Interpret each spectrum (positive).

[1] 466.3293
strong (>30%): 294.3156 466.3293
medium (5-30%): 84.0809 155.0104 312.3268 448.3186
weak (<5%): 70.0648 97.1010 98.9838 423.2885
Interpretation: Likely formula C23H48NO6P ([M+H]+, ion C23H49NO6P+). Class: Glycerophospholipids. Elutes at 14.7 min.
Annotated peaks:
  m/z 84.0809 C5H10N+
  m/z 98.9838 H4O4P+
  m/z 155.0104 C3H8O5P+
  m/z 294.3156 C20H40N+
  m/z 312.3268 C20H42NO+
  m/z 448.3186 C23H47NO5P+
  m/z 466.3293 C23H49NO6P+ (precursor)

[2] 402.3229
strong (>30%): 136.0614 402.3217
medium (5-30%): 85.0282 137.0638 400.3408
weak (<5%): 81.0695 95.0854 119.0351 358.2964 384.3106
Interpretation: Likely formula C23H39N5O ([M+H]+, ion C23H40N5O+). Elutes at 14.6 min.
Candidates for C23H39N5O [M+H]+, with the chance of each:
  CCCCCCCCCCCCCCCCCC(=O)Nc1ncnc2nc[nH]c12 (in silico): 20%
  not listed: 80%
Annotated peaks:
  m/z 136.0614 C5H6N5+
  m/z 358.2964 C21H36N5+
  m/z 402.3217 C23H40N5O+ (precursor)

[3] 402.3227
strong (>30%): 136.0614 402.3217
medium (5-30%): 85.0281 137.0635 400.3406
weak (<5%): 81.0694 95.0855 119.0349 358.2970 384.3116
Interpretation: Likely formula C23H39N5O ([M+H]+, ion C23H40N5O+). Elutes at 14.6 min.
Candidates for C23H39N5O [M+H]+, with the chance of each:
  CCCCCCCCCCCCCCCCCC(=O)Nc1ncnc2nc[nH]c12 (in silico): 20%
  not listed: 80%
Annotated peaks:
  m/z 136.0614 C5H6N5+
  m/z 358.2970 C21H36N5+
  m/z 402.3217 C23H40N5O+ (precursor)

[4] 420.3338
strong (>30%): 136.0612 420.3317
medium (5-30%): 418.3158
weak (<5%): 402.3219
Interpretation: The ion is C23H42N5O2+. This ion alone may not settle the call. Elutes at 15.2 min.
Annotated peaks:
  m/z 136.0612 C5H6N5+
  m/z 420.3317 C23H42N5O2+ (precursor)

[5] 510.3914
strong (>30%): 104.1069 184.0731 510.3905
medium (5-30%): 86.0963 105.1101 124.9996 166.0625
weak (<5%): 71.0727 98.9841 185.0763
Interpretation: [M+H]+ of LPC O-18:0, C26H56NO6P; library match, given at the level the spectrum supports. Elutes at 14.8 min.
Annotated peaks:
  m/z 86.0963 C5H12N+
  m/z 98.9841 H4O4P+
  m/z 104.1069 C5H14NO+
  m/z 124.9996 C2H6O4P+
  m/z 166.0625 C5H13NO3P+
  m/z 184.0731 C5H15NO4P+
  m/z 510.3905 C26H57NO6P+ (precursor)

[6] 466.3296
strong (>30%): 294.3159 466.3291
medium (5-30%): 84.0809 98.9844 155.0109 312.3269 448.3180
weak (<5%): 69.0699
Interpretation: Likely formula C23H48NO6P ([M+H]+, ion C23H49NO6P+). Class: Glycerophospholipids. Elutes at 14.7 min.
Annotated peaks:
  m/z 84.0809 C5H10N+
  m/z 98.9844 H4O4P+
  m/z 155.0109 C3H8O5P+
  m/z 294.3159 C20H40N+
  m/z 312.3269 C20H42NO+
  m/z 448.3180 C23H47NO5P+
  m/z 466.3291 C23H49NO6P+ (precursor)

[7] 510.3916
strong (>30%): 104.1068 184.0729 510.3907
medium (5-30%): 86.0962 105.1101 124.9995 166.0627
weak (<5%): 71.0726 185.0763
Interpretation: [M+H]+ of LPC O-18:0, C26H56NO6P; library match, given at the level the spectrum supports. Elutes at 14.8 min.
Annotated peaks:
  m/z 86.0962 C5H12N+
  m/z 104.1068 C5H14NO+
  m/z 124.9995 C2H6O4P+
  m/z 166.0627 C5H13NO3P+
  m/z 184.0729 C5H15NO4P+
  m/z 510.3907 C26H57NO6P+ (precursor)

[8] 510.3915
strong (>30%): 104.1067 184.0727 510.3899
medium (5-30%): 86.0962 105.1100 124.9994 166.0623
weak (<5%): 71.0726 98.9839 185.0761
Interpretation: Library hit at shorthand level: LPC O-18:0 | C26H56NO6P | [M+H]+. Elutes at 14.5 min.
Annotated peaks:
  m/z 86.0962 C5H12N+
  m/z 98.9839 H4O4P+
  m/z 104.1067 C5H14NO+
  m/z 124.9994 C2H6O4P+
  m/z 166.0623 C5H13NO3P+
  m/z 184.0727 C5H15NO4P+
  m/z 510.3899 C26H57NO6P+ (precursor)

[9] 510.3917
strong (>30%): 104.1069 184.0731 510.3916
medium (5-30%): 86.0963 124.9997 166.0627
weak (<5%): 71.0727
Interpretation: C26H56NO6P, seen as [M+H]+: LPC O-18:0. Elutes at 15.0 min.
Annotated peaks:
  m/z 86.0963 C5H12N+
  m/z 104.1069 C5H14NO+
  m/z 124.9997 C2H6O4P+
  m/z 166.0627 C5H13NO3P+
  m/z 184.0731 C5H15NO4P+
  m/z 510.3916 C26H57NO6P+ (precursor)

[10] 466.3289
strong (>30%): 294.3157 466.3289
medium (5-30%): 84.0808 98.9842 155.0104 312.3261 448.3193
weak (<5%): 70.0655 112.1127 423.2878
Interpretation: Likely formula C23H48NO6P ([M+H]+, ion C23H49NO6P+). Class: Glycerophospholipids. Elutes at 14.7 min.
Annotated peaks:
  m/z 84.0808 C5H10N+
  m/z 98.9842 H4O4P+
  m/z 155.0104 C3H8O5P+
  m/z 294.3157 C20H40N+
  m/z 312.3261 C20H42NO+
  m/z 448.3193 C23H47NO5P+
  m/z 466.3289 C23H49NO6P+ (precursor)

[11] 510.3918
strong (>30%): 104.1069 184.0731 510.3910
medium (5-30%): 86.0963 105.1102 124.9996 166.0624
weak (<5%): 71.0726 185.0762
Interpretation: C26H56NO6P, seen as [M+H]+: LPC O-18:0. Elutes at 14.8 min.
Annotated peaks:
  m/z 86.0963 C5H12N+
  m/z 104.1069 C5H14NO+
  m/z 124.9996 C2H6O4P+
  m/z 166.0624 C5H13NO3P+
  m/z 184.0731 C5H15NO4P+
  m/z 510.3910 C26H57NO6P+ (precursor)

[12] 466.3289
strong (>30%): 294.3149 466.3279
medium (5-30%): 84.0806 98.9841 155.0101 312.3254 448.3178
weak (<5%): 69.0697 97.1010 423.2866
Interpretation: Likely formula C23H48NO6P ([M+H]+, ion C23H49NO6P+). Elutes at 14.4 min.
Annotated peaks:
  m/z 84.0806 C5H10N+
  m/z 98.9841 H4O4P+
  m/z 155.0101 C3H8O5P+
  m/z 294.3149 C20H40N+
  m/z 312.3254 C20H42NO+
  m/z 448.3178 C23H47NO5P+
  m/z 466.3279 C23H49NO6P+ (precursor)

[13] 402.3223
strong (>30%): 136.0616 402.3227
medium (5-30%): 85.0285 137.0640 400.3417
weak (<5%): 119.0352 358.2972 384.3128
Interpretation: Likely formula C23H39N5O ([M+H]+, ion C23H40N5O+). Elutes at 14.7 min.
Candidates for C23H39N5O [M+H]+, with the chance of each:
  CCCCCCCCCCCCCCCCCC(=O)Nc1ncnc2nc[nH]c12 (in silico): 20%
  not listed: 80%
Annotated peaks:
  m/z 136.0616 C5H6N5+
  m/z 358.2972 C21H36N5+
  m/z 402.3227 C23H40N5O+ (precursor)

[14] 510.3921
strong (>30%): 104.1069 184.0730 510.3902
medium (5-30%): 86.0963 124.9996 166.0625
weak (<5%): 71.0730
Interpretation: Lipid LPC O-18:0 (C26H56NO6P, [M+H]+), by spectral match. Elutes at 15.1 min.
Annotated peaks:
  m/z 86.0963 C5H12N+
  m/z 104.1069 C5H14NO+
  m/z 124.9996 C2H6O4P+
  m/z 166.0625 C5H13NO3P+
  m/z 184.0730 C5H15NO4P+
  m/z 510.3902 C26H57NO6P+ (precursor)

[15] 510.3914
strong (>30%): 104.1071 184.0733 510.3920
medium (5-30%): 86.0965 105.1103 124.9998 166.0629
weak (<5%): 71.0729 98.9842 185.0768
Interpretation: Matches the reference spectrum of LPC O-18:0: C26H56NO6P, ion [M+H]+. Elutes at 14.5 min.
Annotated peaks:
  m/z 86.0965 C5H12N+
  m/z 98.9842 H4O4P+
  m/z 104.1071 C5H14NO+
  m/z 124.9998 C2H6O4P+
  m/z 166.0629 C5H13NO3P+
  m/z 184.0733 C5H15NO4P+
  m/z 510.3920 C26H57NO6P+ (precursor)

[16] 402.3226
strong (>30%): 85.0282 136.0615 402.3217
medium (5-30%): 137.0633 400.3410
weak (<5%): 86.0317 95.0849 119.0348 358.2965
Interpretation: Likely formula C23H39N5O ([M+H]+, ion C23H40N5O+). Elutes at 14.6 min.
Candidates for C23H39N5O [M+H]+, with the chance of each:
  CCCCCCCCCCCCCCCCCC(=O)Nc1ncnc2nc[nH]c12 (in silico): 20%
  not listed: 80%
Annotated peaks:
  m/z 136.0615 C5H6N5+
  m/z 358.2965 C21H36N5+
  m/z 402.3217 C23H40N5O+ (precursor)

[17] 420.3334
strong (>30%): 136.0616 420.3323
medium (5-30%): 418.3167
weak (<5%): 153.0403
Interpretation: The ion is C23H42N5O2+. This ion alone may not settle the call. Elutes at 14.9 min.
Annotated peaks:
  m/z 136.0616 C5H6N5+
  m/z 420.3323 C23H42N5O2+ (precursor)

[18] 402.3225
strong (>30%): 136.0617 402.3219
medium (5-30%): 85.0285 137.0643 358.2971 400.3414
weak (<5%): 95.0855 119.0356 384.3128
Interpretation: Likely formula C23H39N5O ([M+H]+, ion C23H40N5O+). Elutes at 14.7 min.
Candidates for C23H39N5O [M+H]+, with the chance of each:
  CCCCCCCCCCCCCCCCCC(=O)Nc1ncnc2nc[nH]c12 (in silico): 20%
  not listed: 80%
Annotated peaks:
  m/z 136.0617 C5H6N5+
  m/z 358.2971 C21H36N5+
  m/z 402.3219 C23H40N5O+ (precursor)

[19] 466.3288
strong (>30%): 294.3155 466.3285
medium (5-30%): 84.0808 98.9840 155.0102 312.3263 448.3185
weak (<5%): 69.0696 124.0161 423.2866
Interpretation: Likely formula C23H48NO6P ([M+H]+, ion C23H49NO6P+). Elutes at 14.5 min.
Annotated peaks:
  m/z 84.0808 C5H10N+
  m/z 98.9840 H4O4P+
  m/z 155.0102 C3H8O5P+
  m/z 294.3155 C20H40N+
  m/z 312.3263 C20H42NO+
  m/z 448.3185 C23H47NO5P+
  m/z 466.3285 C23H49NO6P+ (precursor)

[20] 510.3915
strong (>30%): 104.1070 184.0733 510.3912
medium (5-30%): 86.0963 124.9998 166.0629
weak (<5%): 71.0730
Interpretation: [M+H]+ of LPC O-18:0, C26H56NO6P; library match, given at the level the spectrum supports. Elutes at 15.0 min.
Annotated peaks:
  m/z 86.0963 C5H12N+
  m/z 104.1070 C5H14NO+
  m/z 124.9998 C2H6O4P+
  m/z 166.0629 C5H13NO3P+
  m/z 184.0733 C5H15NO4P+
  m/z 510.3912 C26H57NO6P+ (precursor)

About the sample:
Organism or sample type: Orbicella faveolata
MS platform: impact II
Preparation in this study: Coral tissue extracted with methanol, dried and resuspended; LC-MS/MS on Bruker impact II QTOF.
Time: Fall
Health: SCTLD present
Setting: ECA
Material: coral tissue extract
Treatment: amoxicillin and epoxy
Title: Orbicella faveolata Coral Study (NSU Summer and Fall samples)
